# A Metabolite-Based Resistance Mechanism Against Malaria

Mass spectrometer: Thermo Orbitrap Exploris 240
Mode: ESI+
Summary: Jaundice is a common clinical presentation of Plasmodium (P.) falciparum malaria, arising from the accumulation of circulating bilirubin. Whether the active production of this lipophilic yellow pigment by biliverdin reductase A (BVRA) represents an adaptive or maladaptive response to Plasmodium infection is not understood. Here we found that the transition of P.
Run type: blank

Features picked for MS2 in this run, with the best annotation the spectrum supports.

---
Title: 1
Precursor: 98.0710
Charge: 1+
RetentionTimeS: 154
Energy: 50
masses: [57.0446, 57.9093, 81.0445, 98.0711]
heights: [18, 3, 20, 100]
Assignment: Ion formula C4H8N3+; adduct and structure open.
Peaks: 57.0446: C2H5N2+ (loss of C2H3N); 81.0445: C4H5N2+ (loss of NH3); 98.0711: C4H8N3+ (precursor)

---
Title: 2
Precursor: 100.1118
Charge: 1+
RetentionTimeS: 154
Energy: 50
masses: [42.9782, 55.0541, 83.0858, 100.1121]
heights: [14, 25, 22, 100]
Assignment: Ion formula C6H14N+; adduct and structure open.
Peaks: 55.0541: C4H7+ (loss of C2H7N); 83.0858: C6H11+ (loss of NH3); 100.1121: C6H14N+ (precursor)

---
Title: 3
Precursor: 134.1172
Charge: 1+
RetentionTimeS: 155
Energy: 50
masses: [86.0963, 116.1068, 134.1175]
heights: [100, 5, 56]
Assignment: Ion formula C6H16NO2+; adduct and structure open. Likely class: Organonitrogen compounds.
Peaks: 86.0963: C5H12N+ (loss of CH4O2); 116.1068: C6H14NO+ (loss of H2O); 134.1175: C6H16NO2+ (precursor)
